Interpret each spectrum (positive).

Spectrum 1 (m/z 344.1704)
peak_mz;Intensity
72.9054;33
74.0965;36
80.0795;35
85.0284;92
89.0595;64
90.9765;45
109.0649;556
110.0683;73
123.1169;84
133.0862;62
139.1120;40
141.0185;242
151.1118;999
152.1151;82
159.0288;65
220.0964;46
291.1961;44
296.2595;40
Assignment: C16H26NO7+; most likely C16H22O7 as [M+NH4]+. No structure assigned. Class: Organooxygen compounds. RT = 3.5 min.
Peak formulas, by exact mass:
- 85.0284: C4H5O2+
- 89.0595: C4H9O2+
- 109.0649: C7H9O+
- 123.1169: C9H15+
- 133.0862: C6H13O3+
- 139.1120: C9H15O+
- 141.0185: C6H5O4+
- 151.1118: C10H15O+
- 159.0288: C6H7O5+
Possible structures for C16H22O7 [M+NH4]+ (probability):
- Cc1ccc(C(C)C)c(OC2OC(C(=O)O)C(O)C(O)C2O)c1, p=15%
- none of these, p=85%

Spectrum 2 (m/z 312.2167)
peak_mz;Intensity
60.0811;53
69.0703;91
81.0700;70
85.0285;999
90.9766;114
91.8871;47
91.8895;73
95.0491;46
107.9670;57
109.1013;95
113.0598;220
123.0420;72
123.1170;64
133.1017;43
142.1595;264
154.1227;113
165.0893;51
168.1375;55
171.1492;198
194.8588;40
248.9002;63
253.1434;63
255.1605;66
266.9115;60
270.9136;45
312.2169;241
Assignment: [M+H]+ of CAR 10:2, C17H29NO4 (rule-based lipid annotation). RT = 3.7 min.
Peak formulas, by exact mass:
- 60.0811: C3H10N+
- 69.0703: C5H9+
- 81.0700: C6H9+
- 85.0285: C4H5O2+
- 95.0491: C6H7O+
- 109.1013: C8H13+
- 113.0598: C6H9O2+
- 123.1170: C9H15+
- 133.1017: C10H13+
- 142.1595: C9H20N+
- 154.1227: C9H16NO+
- 168.1375: C10H18NO+
- 253.1434: C14H21O4+ (loss of C3H9N)
- 312.2169: precursor

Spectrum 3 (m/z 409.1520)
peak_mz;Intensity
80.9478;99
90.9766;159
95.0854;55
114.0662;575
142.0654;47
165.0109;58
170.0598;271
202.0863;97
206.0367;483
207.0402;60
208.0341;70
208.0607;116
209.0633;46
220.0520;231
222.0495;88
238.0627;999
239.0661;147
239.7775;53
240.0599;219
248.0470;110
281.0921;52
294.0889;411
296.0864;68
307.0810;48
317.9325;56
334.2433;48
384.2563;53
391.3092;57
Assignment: Best structure, with high confidence: amlodipine, CCOC(=O)C1=C(COCCN)NC(C)=C(C(=O)OC)C1c1ccccc1Cl (C20H25ClN2O5, [M+H]+). RT = 3.7 min.
Peak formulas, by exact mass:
- 95.0854: C7H11+
- 142.0654: C10H8N+
- 165.0109: C9H6ClO+
- 170.0598: C11H8NO+
- 202.0863: C12H12NO2+
- 206.0367: C11H9ClNO+
- 208.0607: C10H10NO4+
- 220.0520: C12H11ClNO+
- 238.0627: C12H13ClNO2+
- 248.0470: C13H11ClNO2+
- 294.0889: C15H17ClNO3+
Possible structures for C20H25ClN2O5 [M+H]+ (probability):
- amlodipine, CCOC(=O)C1=C(COCCN)NC(C)=C(C(=O)OC)C1c1ccccc1Cl, p=95%
- none of these, p=5%

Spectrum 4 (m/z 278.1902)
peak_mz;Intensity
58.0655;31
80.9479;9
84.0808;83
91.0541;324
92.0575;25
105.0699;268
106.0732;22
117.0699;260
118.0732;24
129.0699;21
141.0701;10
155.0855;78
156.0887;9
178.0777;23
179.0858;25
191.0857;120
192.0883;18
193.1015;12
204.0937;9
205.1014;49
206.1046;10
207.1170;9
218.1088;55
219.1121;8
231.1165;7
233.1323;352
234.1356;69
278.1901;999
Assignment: Level 2: Amitriptyline | C20H23N | [M+H]+ | N(C)(C)CCC=C1c2ccccc2CCc2ccccc21. Class: Benzenoids / Dibenzocycloheptenes. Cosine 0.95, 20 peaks. RT = 3.8 min.
Peak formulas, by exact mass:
- 58.0655: C3H8N+ dimethyliminium
- 84.0808: C5H10N+
- 91.0541: C7H7+ benzyl/tropylium
- 105.0699: C8H9+
- 117.0699: C9H9+
- 129.0699: C10H9+
- 141.0701: C11H9+
- 155.0855: C12H11+
- 179.0858: C14H11+ (loss of C6H13N)
- 191.0857: C15H11+ (loss of C5H13N)
- 193.1015: C15H13+ (loss of C5H11N)
- 205.1014: C16H13+ (piece *C=C1c2ccccc2CCc2ccccc21)
- 207.1170: C16H15+ (piece *C=C1c2ccccc2CCc2ccccc21)
- 218.1088: C17H14+•
- 233.1323: C18H17+ (loss of C2H7N)
- 278.1901: precursor

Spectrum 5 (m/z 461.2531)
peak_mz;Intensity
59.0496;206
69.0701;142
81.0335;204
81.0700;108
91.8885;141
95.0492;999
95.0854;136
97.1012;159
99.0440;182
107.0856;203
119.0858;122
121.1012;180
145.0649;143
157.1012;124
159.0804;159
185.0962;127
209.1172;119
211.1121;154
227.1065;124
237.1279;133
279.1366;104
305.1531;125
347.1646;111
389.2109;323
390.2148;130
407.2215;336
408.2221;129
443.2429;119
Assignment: Ion formula C26H37O7+; adduct and structure open. RT = 3.9 min.
Peak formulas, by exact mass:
- 59.0496: C3H7O+
- 69.0701: C5H9+
- 81.0335: C5H5O+
- 81.0700: C6H9+
- 95.0492: C6H7O+
- 95.0854: C7H11+
- 97.1012: C7H13+
- 99.0440: C5H7O2+
- 107.0856: C8H11+
- 119.0858: C9H11+
- 121.1012: C9H13+
- 145.0649: C10H9O+
- 157.1012: C12H13+
- 159.0804: C11H11O+
- 185.0962: C13H13O+
- 209.1172: C12H17O3+
- 211.1121: C15H15O+
- 227.1065: C15H15O2+
- 237.1279: C17H17O+
- 347.1646: C23H23O3+
- 389.2109: C26H29O3+ (loss of H8O4)
- 407.2215: C26H31O4+ (loss of 3 H2O)
- 443.2429: C26H35O6+ (loss of H2O)

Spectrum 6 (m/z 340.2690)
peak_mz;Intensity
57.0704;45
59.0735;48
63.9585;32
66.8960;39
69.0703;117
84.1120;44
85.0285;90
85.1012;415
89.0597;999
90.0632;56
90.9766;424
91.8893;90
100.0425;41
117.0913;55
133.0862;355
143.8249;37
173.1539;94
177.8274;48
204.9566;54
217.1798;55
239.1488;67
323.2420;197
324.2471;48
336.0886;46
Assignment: C16H38NO6+; most likely C16H34O6 as [M+NH4]+. No structure assigned. Class: Organooxygen compounds. RT = 4.0 min.
Peak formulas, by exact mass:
- 57.0704: C4H9+
- 69.0703: C5H9+
- 85.0285: C4H5O2+
- 85.1012: C6H13+
- 89.0597: C4H9O2+
- 117.0913: C6H13O2+
- 133.0862: C6H13O3+
- 173.1539: C10H21O2+
- 239.1488: C10H23O6+
Possible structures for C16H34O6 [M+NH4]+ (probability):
- CCC(C)CCOCCOCCOCCOCCOCCO, p=24%
- CC(C)CCCOCCOCCOCCOCCOCCO, p=15%
- 2-[2-[2-[2-(2-hexoxyethoxy)ethoxy]ethoxy]ethoxy]ethanol, CCCCCCOCCOCCOCCOCCOCCO, p=10%
- CCCC(C)COCCOCCOCCOCCOCCO, p=4%
- none of these, p=47%

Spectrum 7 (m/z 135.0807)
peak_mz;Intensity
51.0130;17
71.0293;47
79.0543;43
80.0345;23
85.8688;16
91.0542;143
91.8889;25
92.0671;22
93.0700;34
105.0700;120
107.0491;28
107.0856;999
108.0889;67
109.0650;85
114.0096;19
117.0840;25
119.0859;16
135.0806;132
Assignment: C9H11O+; most likely C9H10O as [M+H]+. No structure assigned. Class: Benzene and substituted derivatives. RT = 4.2 min.
Peak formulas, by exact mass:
- 79.0543: C6H7+ (loss of C3H4O)
- 91.0542: C7H7+ (loss of C2H4O)
- 105.0700: C8H9+ (loss of CH2O)
- 107.0856: C8H11+ (loss of CO)
- 109.0650: C7H9O+ (loss of C2H2)
- 135.0806: precursor
Possible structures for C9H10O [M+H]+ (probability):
- 3,4-Dimethylbenzaldehyde, Cc1ccc(C=O)cc1C, p=15%
- 2,4-Dimethylbenzaldehyde, Cc1ccc(C=O)c(C)c1, p=7%
- 3,5-Dimethylbenzaldehyde, Cc1cc(C)cc(C=O)c1, p=4%
- none of these, p=74%

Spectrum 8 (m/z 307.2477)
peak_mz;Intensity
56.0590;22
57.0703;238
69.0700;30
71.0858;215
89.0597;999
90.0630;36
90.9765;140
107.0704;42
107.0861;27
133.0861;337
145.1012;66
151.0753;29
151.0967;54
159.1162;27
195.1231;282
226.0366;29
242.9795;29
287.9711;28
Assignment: Ion formula C16H35O5+; adduct and structure open. Class: Organooxygen compounds. RT = 4.7 min.
Peak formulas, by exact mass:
- 57.0703: C4H9+
- 71.0858: C5H11+
- 89.0597: C4H9O2+
- 107.0704: C4H11O3+
- 133.0861: C6H13O3+
- 145.1012: C11H13+
- 151.0967: C6H15O4+
- 195.1231: C8H19O5+

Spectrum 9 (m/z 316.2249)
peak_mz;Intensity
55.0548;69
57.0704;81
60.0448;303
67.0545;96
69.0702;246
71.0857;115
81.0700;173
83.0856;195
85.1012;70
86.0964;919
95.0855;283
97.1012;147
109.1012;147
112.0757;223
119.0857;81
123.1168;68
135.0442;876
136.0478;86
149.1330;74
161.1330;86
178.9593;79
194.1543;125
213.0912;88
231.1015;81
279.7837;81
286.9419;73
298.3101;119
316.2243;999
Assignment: Ion formula C18H31NNaO2+; adduct and structure open. This ion alone may not settle the call. RT = 5.1 min.
Peak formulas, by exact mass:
- 55.0548: C4H7+
- 57.0704: C4H9+
- 60.0448: C2H6NO+
- 67.0545: C5H7+
- 69.0702: C5H9+
- 71.0857: C5H11+
- 81.0700: C6H9+
- 83.0856: C6H11+
- 85.1012: C6H13+
- 86.0964: C5H12N+
- 95.0855: C7H11+
- 97.1012: C7H13+
- 109.1012: C8H13+
- 112.0757: C6H10NO+
- 119.0857: C9H11+
- 123.1168: C9H15+
- 135.0442: C8H7O2+
- 149.1330: C11H17+
- 161.1330: C12H17+
- 194.1543: C12H20NO+
- 316.2243: precursor

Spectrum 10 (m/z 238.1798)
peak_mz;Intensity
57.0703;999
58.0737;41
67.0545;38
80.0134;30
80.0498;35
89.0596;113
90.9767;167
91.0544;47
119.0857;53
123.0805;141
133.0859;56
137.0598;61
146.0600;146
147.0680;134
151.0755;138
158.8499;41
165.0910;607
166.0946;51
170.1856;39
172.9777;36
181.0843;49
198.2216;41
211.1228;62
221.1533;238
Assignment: Ion formula C14H24NO2+; adduct and structure open. RT = 5.3 min.
Peak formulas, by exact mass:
- 57.0703: C4H9+
- 91.0544: C7H7+
- 119.0857: C9H11+
- 123.0805: C8H11O+
- 137.0598: C8H9O2+
- 151.0755: C9H11O2+ (loss of C5H13N)
- 165.0910: C10H13O2+ (loss of C4H11N)
- 221.1533: C14H21O2+ (loss of NH3)

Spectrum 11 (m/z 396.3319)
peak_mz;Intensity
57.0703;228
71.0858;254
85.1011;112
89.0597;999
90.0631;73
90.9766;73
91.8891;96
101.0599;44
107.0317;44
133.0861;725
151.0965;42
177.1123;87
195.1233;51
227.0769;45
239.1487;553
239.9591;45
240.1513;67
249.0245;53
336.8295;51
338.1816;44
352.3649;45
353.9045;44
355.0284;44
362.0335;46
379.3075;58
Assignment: C20H46NO6+; most likely C20H42O6 as [M+NH4]+. No structure assigned. Class: Organooxygen compounds. RT = 5.3 min.
Peak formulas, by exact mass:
- 57.0703: C4H9+
- 71.0858: C5H11+
- 85.1011: C6H13+
- 89.0597: C4H9O2+
- 101.0599: C5H9O2+
- 133.0861: C6H13O3+
- 151.0965: C6H15O4+
- 177.1123: C8H17O4+
- 195.1233: C8H19O5+
- 239.1487: C10H23O6+
Possible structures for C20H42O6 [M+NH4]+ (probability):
- 2-[2-[2-[2-(2-decoxyethoxy)ethoxy]ethoxy]ethoxy]ethanol, CCCCCCCCCCOCCOCCOCCOCCOCCO, p=52%
- CCCCC(C)CCCCOCCOCCOCCOCCOCCO, p=6%
- CCCCCCC(C)CCOCCOCCOCCOCCOCCO, p=5%
- CC(C)CCCCCCCOCCOCCOCCOCCOCCO, p=4%
- CCCCCC(C)CCCOCCOCCOCCOCCOCCO, p=4%
- none of these, p=29%

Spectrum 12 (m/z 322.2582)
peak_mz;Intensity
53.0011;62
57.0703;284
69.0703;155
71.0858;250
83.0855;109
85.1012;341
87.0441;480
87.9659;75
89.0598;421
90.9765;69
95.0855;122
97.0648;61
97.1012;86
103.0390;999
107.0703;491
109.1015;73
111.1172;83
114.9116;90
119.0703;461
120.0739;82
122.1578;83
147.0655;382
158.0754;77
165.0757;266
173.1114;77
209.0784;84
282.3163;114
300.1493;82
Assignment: C16H36NO5+; most likely C16H32O5 as [M+NH4]+. No structure assigned. RT = 5.4 min.
Peak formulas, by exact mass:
- 57.0703: C4H9+
- 69.0703: C5H9+
- 71.0858: C5H11+
- 83.0855: C6H11+
- 85.1012: C6H13+
- 87.0441: C4H7O2+
- 89.0598: C4H9O2+
- 95.0855: C7H11+
- 97.0648: C6H9O+
- 97.1012: C7H13+
- 103.0390: C4H7O3+
- 107.0703: C4H11O3+
- 109.1015: C8H13+
- 111.1172: C8H15+
- 119.0703: C5H11O3+
- 147.0655: C6H11O4+
- 165.0757: C6H13O5+
Possible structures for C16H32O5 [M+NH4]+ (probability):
- 2-[2-(2-decoxyethoxy)ethoxy]acetic acid, CCCCCCCCCCOCCOCCOCC(=O)O (in silico), p=13%
- none of these, p=87%

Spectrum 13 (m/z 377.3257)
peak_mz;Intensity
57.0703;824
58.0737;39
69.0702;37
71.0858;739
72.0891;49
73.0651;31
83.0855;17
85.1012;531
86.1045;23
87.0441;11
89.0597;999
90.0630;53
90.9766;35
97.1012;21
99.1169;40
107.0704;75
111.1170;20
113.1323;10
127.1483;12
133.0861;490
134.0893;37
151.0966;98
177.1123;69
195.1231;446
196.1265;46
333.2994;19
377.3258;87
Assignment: Ion formula C21H45O5+; adduct and structure open. Class: Organooxygen compounds. RT = 6.0 min.
Peak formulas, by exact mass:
- 57.0703: C4H9+
- 71.0858: C5H11+
- 85.1012: C6H13+
- 99.1169: C7H15+
- 107.0704: C4H11O3+
- 151.0966: C6H15O4+
- 195.1231: C8H19O5+
- 377.3258: precursor

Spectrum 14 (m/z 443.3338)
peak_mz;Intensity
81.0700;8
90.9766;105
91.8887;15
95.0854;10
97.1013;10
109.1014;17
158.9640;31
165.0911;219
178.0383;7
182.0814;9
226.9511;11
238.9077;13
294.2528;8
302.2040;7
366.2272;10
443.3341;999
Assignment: C23H48NaO6+; most likely C23H48O6 as [M+Na]+. No structure assigned. Class: Organooxygen compounds. This ion alone may not settle the call. RT = 6.1 min.
Peak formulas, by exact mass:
- 95.0854: C7H11+
- 97.1013: C7H13+
- 109.1014: C8H13+
- 165.0911: C10H13O2+
- 443.3341: precursor

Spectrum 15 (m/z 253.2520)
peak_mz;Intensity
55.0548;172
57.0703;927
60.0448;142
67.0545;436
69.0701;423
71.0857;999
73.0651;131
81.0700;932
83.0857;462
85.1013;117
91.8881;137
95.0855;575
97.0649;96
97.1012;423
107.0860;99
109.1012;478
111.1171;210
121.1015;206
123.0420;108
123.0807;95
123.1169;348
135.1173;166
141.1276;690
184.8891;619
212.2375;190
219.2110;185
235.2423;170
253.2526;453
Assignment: Ion formula C17H33O+; adduct and structure open. Class: Fatty Acyls. RT = 6.1 min.
Peak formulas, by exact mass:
- 55.0548: C4H7+
- 57.0703: C4H9+
- 67.0545: C5H7+
- 69.0701: C5H9+
- 71.0857: C5H11+
- 73.0651: C4H9O+
- 81.0700: C6H9+
- 83.0857: C6H11+
- 85.1013: C6H13+
- 95.0855: C7H11+
- 97.0649: C6H9O+
- 97.1012: C7H13+
- 107.0860: C8H11+
- 109.1012: C8H13+
- 111.1171: C8H15+
- 121.1015: C9H13+
- 123.1169: C9H15+
- 135.1173: C10H15+
- 141.1276: C9H17O+
- 219.2110: C16H27+ (loss of CH6O)
- 235.2423: C17H31+ (loss of H2O)
- 253.2526: precursor

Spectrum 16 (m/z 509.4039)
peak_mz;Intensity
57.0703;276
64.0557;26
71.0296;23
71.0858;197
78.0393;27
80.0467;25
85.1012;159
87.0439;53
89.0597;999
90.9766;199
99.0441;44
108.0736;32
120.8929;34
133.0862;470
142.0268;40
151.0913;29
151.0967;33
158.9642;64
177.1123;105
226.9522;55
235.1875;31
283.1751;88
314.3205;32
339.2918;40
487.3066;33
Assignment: C27H57O8+; most likely C27H56O8 as [M+H]+. No structure assigned. Class: Organooxygen compounds. RT = 6.2 min.
Peak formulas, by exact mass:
- 57.0703: C4H9+
- 71.0858: C5H11+
- 85.1012: C6H13+
- 87.0439: C4H7O2+
- 99.0441: C5H7O2+
- 283.1751: C12H27O7+
Possible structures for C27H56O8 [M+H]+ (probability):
- CCCCCCCCCCCCCOCCOCCOCCOCCOCCOCCOCCO, p=28%
- CCCCCCCCCCCCOCC(C)OCCOCCOCCOCCOCCOCCO, p=16%
- none of these, p=56%

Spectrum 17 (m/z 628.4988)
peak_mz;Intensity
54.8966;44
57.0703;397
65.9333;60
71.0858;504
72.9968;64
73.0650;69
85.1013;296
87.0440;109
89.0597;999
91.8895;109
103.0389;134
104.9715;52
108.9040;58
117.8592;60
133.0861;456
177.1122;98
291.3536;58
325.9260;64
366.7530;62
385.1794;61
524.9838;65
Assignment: C32H70NO10+; most likely C32H66O10 as [M+NH4]+. No structure assigned. Class: Organooxygen compounds. RT = 6.3 min.
Peak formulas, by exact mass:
- 57.0703: C4H9+
- 71.0858: C5H11+
- 73.0650: C4H9O+
- 85.1013: C6H13+
- 87.0440: C4H7O2+
- 89.0597: C4H9O2+
- 103.0389: C4H7O3+
- 133.0861: C6H13O3+
- 177.1122: C8H17O4+
Possible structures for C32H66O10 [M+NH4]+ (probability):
- CCCCCCCCCCCCCCOCCOCCOCCOCCOCCOCCOCCOCCOCCO, p=50%
- none of these, p=50%

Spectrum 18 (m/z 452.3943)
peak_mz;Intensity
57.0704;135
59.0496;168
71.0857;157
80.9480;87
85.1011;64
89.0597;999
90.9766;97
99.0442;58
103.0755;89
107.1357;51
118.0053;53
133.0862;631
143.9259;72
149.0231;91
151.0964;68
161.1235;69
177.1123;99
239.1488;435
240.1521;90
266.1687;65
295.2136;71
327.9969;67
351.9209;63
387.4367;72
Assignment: C24H54NO6+; most likely C24H50O6 as [M+NH4]+. No structure assigned. Class: Organooxygen compounds. RT = 6.8 min.
Peak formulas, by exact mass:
- 57.0704: C4H9+
- 59.0496: C3H7O+
- 71.0857: C5H11+
- 85.1011: C6H13+
- 99.0442: C5H7O2+
- 103.0755: C5H11O2+
- 151.0964: C6H15O4+
- 239.1488: C10H23O6+
Possible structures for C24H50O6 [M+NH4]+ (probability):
- CCCCCCCCCCCCCCOCCOCCOCCOCCOCCO, p=30%
- CCCCCCCCCCCCC(C)OCCOCCOCCOCCOCCO (in silico), p=6%
- CCCCCCCCCCCC(CC)OCCOCCOCCOCCOCCO (in silico), p=3%
- none of these, p=61%

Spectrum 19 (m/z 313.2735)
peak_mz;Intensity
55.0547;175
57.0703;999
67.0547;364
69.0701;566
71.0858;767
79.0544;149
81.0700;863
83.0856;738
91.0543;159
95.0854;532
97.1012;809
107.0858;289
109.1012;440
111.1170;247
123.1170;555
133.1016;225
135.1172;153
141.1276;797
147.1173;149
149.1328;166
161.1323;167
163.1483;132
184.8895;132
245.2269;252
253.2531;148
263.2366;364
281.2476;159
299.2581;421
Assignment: Ion formula C19H37O3+; adduct and structure open. Class: Fatty Acyls. RT = 6.9 min.
Peak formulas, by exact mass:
- 55.0547: C4H7+
- 57.0703: C4H9+
- 67.0547: C5H7+
- 69.0701: C5H9+
- 71.0858: C5H11+
- 79.0544: C6H7+
- 81.0700: C6H9+
- 83.0856: C6H11+
- 91.0543: C7H7+
- 95.0854: C7H11+
- 97.1012: C7H13+
- 107.0858: C8H11+
- 109.1012: C8H13+
- 111.1170: C8H15+
- 123.1170: C9H15+
- 133.1016: C10H13+
- 135.1172: C10H15+
- 141.1276: C9H17O+
- 147.1173: C11H15+
- 149.1328: C11H17+
- 161.1323: C12H17+
- 163.1483: C12H19+
- 245.2269: C18H29+ (loss of CH8O3)
- 253.2531: C17H33O+ (loss of C2H4O2)
- 263.2366: C18H31O+ (loss of CH6O2)
- 281.2476: C18H33O2+ (loss of CH4O)
- 299.2581: C18H35O3+ (loss of CH2)

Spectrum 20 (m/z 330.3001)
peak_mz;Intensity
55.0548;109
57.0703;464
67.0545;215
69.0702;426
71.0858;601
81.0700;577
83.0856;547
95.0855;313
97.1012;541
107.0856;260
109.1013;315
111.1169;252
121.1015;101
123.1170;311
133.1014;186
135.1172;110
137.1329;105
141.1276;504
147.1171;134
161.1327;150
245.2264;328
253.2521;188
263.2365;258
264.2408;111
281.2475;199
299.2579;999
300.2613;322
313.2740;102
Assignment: Ion formula C19H40NO3+; adduct and structure open. RT = 6.9 min.
Peak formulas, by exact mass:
- 55.0548: C4H7+
- 57.0703: C4H9+
- 67.0545: C5H7+
- 69.0702: C5H9+
- 71.0858: C5H11+
- 81.0700: C6H9+
- 83.0856: C6H11+
- 95.0855: C7H11+
- 97.1012: C7H13+
- 107.0856: C8H11+
- 109.1013: C8H13+
- 111.1169: C8H15+
- 121.1015: C9H13+
- 123.1170: C9H15+
- 133.1014: C10H13+
- 135.1172: C10H15+
- 137.1329: C10H17+
- 141.1276: C9H17O+
- 147.1171: C11H15+
- 161.1327: C12H17+
- 245.2264: C18H29+ (loss of CH11NO3)
- 253.2521: C17H33O+ (loss of C2H7NO2)
- 263.2365: C18H31O+ (loss of CH9NO2)
- 281.2475: C18H33O2+ (loss of CH7NO)
- 299.2579: C18H35O3+ (loss of CH5N)
- 313.2740: C19H37O3+ (loss of NH3)

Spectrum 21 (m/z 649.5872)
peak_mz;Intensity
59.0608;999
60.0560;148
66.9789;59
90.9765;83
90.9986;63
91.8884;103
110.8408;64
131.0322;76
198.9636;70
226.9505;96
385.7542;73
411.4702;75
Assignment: Ion formula C40H77N2O4+; adduct and structure open. This ion alone may not settle the call. RT = 8.2 min.
Peak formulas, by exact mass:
- 59.0608: C2H7N2+

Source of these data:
Organism: Homo sapiens
Instrument: Q Exactive
Material: stool
Clinical group: schizophrenia
Method: positive mode, Q Exactive
Project: Schizophrenia and aging study
